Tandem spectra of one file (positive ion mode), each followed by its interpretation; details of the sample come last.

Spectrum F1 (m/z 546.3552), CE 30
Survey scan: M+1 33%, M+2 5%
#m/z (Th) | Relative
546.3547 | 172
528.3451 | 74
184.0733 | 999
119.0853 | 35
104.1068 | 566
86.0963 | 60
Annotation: Fragments are those of a lysophosphatidylcholine. Mass fits LPC 20:3, C28H52NO7P, as [M+H]+. Double-bond position and branching are not determined. Retention time: 165 s.

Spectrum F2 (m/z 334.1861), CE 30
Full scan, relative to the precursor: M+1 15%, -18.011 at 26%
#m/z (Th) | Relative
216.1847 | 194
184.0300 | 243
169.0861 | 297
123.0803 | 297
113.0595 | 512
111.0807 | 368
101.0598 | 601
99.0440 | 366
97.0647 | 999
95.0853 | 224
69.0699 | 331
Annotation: Composition C15H28NO7+; not identified further. Retention time: 165 s.

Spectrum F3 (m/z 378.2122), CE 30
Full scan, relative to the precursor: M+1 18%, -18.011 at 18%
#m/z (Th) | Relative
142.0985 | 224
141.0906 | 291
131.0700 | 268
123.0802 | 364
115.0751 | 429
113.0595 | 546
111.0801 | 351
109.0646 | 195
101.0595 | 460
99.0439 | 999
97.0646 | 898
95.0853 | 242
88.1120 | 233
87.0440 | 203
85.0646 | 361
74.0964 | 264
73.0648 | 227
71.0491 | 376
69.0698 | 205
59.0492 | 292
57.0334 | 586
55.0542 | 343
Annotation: Composition C17H32NO8+; not identified further. Retention time: 167 s.

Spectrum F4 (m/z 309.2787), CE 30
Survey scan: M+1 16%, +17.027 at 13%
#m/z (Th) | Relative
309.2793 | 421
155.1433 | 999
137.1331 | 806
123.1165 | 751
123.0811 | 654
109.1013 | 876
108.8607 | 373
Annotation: Composition C20H37O2+; not identified further. Retention time: 167 s.

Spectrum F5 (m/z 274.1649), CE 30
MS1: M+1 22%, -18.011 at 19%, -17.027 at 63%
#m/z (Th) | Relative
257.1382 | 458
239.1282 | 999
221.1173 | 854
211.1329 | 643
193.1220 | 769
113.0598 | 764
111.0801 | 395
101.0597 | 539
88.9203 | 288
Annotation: C13H24NO5+; most likely C13H20O5 as [M+NH4]+. No structure assigned. Retention time: 167 s.
Candidates for C13H20O5 [M+NH4]+, with the chance of each: 0.20 CC1CC(C)(C2OC(=O)C(C)C(O)C2C)OC1=O | 0.08 CC(=O)C1(C)CC2(O)CC(C)(C(C)=O)OC2(C)O1 | 0.72 none of these

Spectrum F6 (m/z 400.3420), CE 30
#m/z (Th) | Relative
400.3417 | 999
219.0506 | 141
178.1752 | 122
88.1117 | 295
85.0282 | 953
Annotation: Composition C23H46NO4+; not identified further. Likely class: Fatty Acyls. Retention time: 168 s.

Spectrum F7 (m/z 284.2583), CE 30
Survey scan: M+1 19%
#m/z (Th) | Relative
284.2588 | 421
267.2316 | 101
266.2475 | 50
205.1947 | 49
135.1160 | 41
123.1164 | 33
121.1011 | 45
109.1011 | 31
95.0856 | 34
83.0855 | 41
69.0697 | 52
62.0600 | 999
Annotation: NAE 15:1, C17H33NO2, [M+H]+; N-acylethanolamine by its class-specific fragments. Retention time: 168 s.

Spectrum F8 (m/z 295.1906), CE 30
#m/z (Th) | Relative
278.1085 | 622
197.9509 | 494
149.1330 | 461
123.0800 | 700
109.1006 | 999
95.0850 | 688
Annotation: Composition C17H27O4+; not identified further. Retention time: 169 s.

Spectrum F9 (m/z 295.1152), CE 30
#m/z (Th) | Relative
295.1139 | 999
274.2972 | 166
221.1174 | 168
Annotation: Composition C13H20NaO6+; not identified further. This ion alone may not settle the call. Retention time: 171 s.

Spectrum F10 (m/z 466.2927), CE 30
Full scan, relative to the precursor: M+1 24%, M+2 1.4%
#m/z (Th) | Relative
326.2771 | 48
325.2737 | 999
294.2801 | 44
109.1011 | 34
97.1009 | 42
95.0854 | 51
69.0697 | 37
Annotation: Level 3: LPE 17:1 | C22H44NO7P | [M+H]+. Double-bond position and branching are not determined. Retention time: 171 s.

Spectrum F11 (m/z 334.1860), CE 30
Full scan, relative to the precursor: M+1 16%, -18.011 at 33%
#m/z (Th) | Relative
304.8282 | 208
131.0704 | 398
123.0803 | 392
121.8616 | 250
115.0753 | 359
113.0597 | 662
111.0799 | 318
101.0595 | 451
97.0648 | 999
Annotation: Composition C15H28NO7+; not identified further. Retention time: 172 s.

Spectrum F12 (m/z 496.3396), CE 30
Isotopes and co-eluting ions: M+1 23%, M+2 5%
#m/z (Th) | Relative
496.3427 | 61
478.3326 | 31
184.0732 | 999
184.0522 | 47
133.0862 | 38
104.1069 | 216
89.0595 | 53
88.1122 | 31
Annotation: Level 3: LPC 16:0 | C24H50NO7P | [M+H]+. Retention time: 172 s.

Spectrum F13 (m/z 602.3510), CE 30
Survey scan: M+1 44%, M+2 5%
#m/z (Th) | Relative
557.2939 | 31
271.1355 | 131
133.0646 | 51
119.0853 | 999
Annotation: Unknown. Retention time: 173 s.

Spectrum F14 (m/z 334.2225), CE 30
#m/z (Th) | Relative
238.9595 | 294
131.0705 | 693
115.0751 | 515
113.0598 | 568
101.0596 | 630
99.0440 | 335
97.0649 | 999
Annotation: Composition C16H32NO6+; not identified further. Retention time: 173 s.

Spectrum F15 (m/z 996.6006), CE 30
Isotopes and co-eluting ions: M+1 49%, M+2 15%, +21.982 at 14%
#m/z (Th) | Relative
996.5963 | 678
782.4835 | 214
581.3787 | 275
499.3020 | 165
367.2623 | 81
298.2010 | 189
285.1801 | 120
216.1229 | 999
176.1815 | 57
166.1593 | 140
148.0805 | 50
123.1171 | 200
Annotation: Not annotated. Retention time: 174 s.

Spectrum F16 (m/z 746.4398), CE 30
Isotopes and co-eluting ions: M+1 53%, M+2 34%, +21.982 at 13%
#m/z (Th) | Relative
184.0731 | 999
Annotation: Not annotated. Retention time: 174 s.

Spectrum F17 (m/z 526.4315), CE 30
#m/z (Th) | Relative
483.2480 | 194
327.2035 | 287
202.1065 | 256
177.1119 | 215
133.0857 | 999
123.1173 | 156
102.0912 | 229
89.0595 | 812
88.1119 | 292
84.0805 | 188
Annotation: Composition C27H60NO8+; not identified further. Retention time: 174 s.

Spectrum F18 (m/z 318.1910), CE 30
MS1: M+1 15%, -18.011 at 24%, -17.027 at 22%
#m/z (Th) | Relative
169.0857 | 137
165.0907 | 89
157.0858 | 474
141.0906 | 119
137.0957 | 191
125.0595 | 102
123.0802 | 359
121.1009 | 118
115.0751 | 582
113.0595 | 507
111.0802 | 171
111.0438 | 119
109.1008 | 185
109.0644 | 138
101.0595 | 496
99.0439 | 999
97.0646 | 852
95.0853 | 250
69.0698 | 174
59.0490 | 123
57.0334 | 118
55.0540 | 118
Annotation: Composition C15H28NO6+; not identified further. Retention time: 174 s.

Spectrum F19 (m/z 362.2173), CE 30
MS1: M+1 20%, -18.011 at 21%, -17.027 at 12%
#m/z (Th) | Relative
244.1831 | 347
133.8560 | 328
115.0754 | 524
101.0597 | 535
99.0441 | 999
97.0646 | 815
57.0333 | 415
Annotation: Composition C17H32NO7+; not identified further. Retention time: 176 s.

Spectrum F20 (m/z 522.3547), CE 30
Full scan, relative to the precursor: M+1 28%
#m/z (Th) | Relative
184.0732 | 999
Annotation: Composition C26H53NO7P+; not identified further. Likely class: Glycerophospholipids. Retention time: 177 s.

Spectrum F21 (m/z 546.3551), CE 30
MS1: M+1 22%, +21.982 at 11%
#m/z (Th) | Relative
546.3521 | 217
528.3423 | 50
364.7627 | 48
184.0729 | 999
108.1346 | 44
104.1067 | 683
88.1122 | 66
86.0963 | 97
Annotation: Fragments are those of a lysophosphatidylcholine. Mass fits LPC 20:3, C28H52NO7P, as [M+H]+. Retention time: 178 s.

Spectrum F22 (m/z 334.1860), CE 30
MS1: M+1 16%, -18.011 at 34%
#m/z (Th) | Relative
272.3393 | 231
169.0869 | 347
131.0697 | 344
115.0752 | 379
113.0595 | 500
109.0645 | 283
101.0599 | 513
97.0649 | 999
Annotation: Composition C15H28NO7+; not identified further. Retention time: 178 s.

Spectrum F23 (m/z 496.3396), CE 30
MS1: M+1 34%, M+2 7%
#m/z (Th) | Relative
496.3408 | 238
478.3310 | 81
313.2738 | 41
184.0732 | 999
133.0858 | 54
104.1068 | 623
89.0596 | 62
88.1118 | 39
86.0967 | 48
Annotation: lysophosphatidylcholine; LPC 16:0; C24H50NO7P; [M+H]+. Retention time: 178 s.

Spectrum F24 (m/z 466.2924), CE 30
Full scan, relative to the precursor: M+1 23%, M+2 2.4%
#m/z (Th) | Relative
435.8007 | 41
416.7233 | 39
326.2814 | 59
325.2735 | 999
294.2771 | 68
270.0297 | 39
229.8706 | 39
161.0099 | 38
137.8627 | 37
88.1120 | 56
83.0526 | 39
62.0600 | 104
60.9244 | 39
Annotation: lysophosphatidylethanolamine; LPE 17:1; C22H44NO7P; [M+H]+. The chain is known only by its carbons and double bonds. Retention time: 178 s.

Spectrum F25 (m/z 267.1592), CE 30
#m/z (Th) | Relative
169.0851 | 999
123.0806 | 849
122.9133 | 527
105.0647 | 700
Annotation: Composition C15H23O4+; not identified further. Retention time: 178 s.
Candidates for C15H22O4 [M+H]+, with the chance of each: 0.18 CCC(C)(C)C(=O)OC1C2CC3CC2C(=O)OC31C | 0.04 CCC(C)(C)C(=O)OC1C2CC3CC(=O)OC1C3C2 | 0.78 none of these

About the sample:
Source: Caenorhabditis elegans
Instrument: Thermo Orbitrap ID-X Tribrid
Genotype: wild type
Medium: NGM plates with OP50, 51 mM NaCl
Material: whole worms (day 1 adults)
Method: positive mode lipidomics, C18
Time: day 1 adult
Sample: sample source: C.Elegans tissue
Project: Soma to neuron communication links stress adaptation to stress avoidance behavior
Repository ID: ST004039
